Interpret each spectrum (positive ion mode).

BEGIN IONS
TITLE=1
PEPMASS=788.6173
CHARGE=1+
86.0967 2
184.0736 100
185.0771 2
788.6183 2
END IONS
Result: Ion C44H87NO8P+, likely [M+H]+ of C44H86NO8P; structure open.
Fragment ions: 788.6183 = C44H87NO8P+ (precursor); 184.0736 = C5H15NO4P+

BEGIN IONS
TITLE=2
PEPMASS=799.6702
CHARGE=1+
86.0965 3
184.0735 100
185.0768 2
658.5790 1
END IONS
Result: Lipid SM 41:2;O2 (C46H91N2O6P, [M+H]+); chains and positions are not fixed.
Fragment ions: 184.0735 = C5H15NO4P+

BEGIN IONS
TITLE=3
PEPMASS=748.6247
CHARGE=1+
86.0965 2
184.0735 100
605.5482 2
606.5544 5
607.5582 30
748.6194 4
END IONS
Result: Lipid: PC O-34:0 (C42H86NO7P, [M+H]+).
Fragment ions: 748.6194 = C42H87NO7P+ (precursor); 184.0735 = C5H15NO4P+

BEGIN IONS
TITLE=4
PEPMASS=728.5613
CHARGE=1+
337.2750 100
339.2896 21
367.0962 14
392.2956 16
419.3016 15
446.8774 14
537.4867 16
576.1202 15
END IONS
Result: Ion C41H79NO7P+, likely [M+H]+ of C41H78NO7P; structure open.
Fragment ions: 537.4867 = C34H65O4+; 392.2956 = C27H38NO+; 339.2896 = C21H39O3+; 337.2750 = C21H37O3+

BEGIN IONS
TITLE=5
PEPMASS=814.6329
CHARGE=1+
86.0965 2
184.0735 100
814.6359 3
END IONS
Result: Ion C46H89NO8P+, likely [M+H]+ of C46H88NO8P; structure open.
Fragment ions: 814.6359 = C46H89NO8P+ (precursor); 184.0735 = C5H15NO4P+

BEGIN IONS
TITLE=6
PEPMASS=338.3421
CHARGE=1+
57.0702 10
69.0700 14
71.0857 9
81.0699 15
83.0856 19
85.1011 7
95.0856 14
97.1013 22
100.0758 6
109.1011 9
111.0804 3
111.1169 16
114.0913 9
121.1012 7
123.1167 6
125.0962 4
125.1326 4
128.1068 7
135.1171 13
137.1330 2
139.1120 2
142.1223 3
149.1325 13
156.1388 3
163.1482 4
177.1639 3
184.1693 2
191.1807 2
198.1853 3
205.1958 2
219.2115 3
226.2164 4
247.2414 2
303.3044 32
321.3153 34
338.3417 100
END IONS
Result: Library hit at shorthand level: FA 22:1 amide | C22H43NO | [M+H]+.
Fragment ions: 338.3417 = C22H44NO+ (precursor); 321.3153 = C22H41O+; 303.3044 = C22H39+; 226.2164 = C14H28NO+; 198.1853 = C12H24NO+; 184.1693 = C11H22NO+; 177.1639 = C13H21+; 163.1482 = C12H19+; 156.1388 = C9H18NO+; 149.1325 = C11H17+; 142.1223 = C8H16NO+; 139.1120 = C9H15O+; 137.1330 = C10H17+; 135.1171 = C10H15+; 128.1068 = C7H14NO+; 125.1326 = C9H17+; 125.0962 = C8H13O+; 123.1167 = C9H15+; 121.1012 = C9H13+; 114.0913 = C6H12NO+; 111.1169 = C8H15+; 111.0804 = C7H11O+; 109.1011 = C8H13+; 100.0758 = C5H10NO+; 97.1013 = C7H13+; 95.0856 = C7H11+; 85.1011 = C6H13+; 83.0856 = C6H11+; 81.0699 = C6H9+; 71.0857 = C5H11+; 69.0700 = C5H9+; 57.0702 = C4H9+

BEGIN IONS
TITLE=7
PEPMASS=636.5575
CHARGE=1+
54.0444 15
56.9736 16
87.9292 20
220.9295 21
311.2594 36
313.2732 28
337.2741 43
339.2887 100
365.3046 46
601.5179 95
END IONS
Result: Lipid: DG 36:3 (C39H70O5, [M+NH4]+). Sum composition; the individual chains are not resolved.
Fragment ions: 601.5179 = C39H69O4+; 365.3046 = C23H41O3+; 339.2887 = C21H39O3+; 337.2741 = C21H37O3+; 313.2732 = C19H37O3+; 311.2594 = C19H35O3+

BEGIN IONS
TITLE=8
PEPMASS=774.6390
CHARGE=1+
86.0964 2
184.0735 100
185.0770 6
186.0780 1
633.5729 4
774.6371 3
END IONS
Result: [M+H]+ of PC O-36:1, C44H88NO7P (rule-based lipid annotation).
Fragment ions: 774.6371 = C44H89NO7P+ (precursor); 184.0735 = C5H15NO4P+

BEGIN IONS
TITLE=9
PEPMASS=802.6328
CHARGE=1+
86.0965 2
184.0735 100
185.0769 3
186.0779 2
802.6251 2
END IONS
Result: Ion C45H89NO8P+, likely [M+H]+ of C45H88NO8P; structure open. Class: Glycerophospholipids.
Fragment ions: 802.6251 = C45H89NO8P+ (precursor); 184.0735 = C5H15NO4P+

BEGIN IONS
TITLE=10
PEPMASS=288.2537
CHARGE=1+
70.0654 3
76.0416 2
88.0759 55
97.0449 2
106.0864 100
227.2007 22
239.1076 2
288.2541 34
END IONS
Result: Lauryl diethanolamide, CCCCCCCCCCCC(=O)N(CCO)CCO or a close isomer (C16H33NO3, [M+H]+). Class: Fatty Acyls.
Structure candidates for C16H33NO3 [M+H]+, most likely first: 0.16 Lauryl diethanolamide, CCCCCCCCCCCC(=O)N(CCO)CCO; 0.84 not listed
Fragment ions: 288.2541 = C16H34NO3+ (precursor); 227.2007 = C14H27O2+; 106.0864 = C4H12NO2+; 88.0759 = C4H10NO+

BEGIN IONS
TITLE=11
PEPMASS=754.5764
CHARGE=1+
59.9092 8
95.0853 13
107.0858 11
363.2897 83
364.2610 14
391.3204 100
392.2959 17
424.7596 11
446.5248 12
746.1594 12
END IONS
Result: Ion formula C43H81NO7P+; adduct and structure open.
Fragment ions: 392.2959 = C27H38NO+; 391.3204 = C25H43O3+; 364.2610 = C18H39NO4P+; 363.2897 = C23H39O3+; 107.0858 = C8H11+; 95.0853 = C7H11+

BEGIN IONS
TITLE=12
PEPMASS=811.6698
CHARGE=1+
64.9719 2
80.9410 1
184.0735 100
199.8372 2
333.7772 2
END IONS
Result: Fragments are those of a sphingomyelin. Mass fits SM 42:3;O2, C47H91N2O6P, as [M+H]+.
Fragment ions: 184.0735 = C5H15NO4P+

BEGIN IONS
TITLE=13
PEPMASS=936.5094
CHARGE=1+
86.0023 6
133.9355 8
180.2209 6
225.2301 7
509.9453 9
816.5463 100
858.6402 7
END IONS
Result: Unassigned.

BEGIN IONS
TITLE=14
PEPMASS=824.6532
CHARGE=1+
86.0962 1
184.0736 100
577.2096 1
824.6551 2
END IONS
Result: Ion C48H91NO7P+, likely [M+H]+ of C48H90NO7P; structure open.
Fragment ions: 824.6551 = C48H91NO7P+ (precursor); 184.0736 = C5H15NO4P+

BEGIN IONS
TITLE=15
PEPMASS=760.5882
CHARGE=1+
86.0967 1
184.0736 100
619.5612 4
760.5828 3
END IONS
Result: Ion C42H83NO8P+, likely [M+H]+ of C42H82NO8P; structure open.
Fragment ions: 760.5828 = C42H83NO8P+ (precursor); 184.0736 = C5H15NO4P+

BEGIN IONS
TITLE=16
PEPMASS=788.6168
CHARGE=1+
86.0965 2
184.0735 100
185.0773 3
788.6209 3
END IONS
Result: Ion C44H87NO8P+, likely [M+H]+ of C44H86NO8P; structure open.
Fragment ions: 788.6209 = C44H87NO8P+ (precursor); 184.0735 = C5H15NO4P+

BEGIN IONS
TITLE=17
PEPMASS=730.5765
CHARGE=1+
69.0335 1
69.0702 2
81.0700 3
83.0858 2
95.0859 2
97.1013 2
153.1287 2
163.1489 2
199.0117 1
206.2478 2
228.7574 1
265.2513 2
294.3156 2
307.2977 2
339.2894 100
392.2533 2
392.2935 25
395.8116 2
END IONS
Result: Ion formula C41H81NO7P+; adduct and structure open.
Fragment ions: 392.2935 = C20H43NO4P+; 339.2894 = C21H39O3+

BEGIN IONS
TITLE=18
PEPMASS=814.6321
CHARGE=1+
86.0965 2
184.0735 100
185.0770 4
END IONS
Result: Lipid PC 38:2 (C46H88NO8P, [M+H]+); chains and positions are not fixed.
Fragment ions: 184.0735 = C5H15NO4P+

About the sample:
Source: Homo sapiens
Mass spectrometer: Thermo Q Exactive Orbitrap
Study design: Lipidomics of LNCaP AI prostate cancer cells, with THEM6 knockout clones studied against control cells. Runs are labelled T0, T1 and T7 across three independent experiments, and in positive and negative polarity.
Material: LNCaP AI cells
Strain: LNCaP AI
Method: positive polarity, reversed-phase C18
Extract: butanol-methanol (1:1)
Sample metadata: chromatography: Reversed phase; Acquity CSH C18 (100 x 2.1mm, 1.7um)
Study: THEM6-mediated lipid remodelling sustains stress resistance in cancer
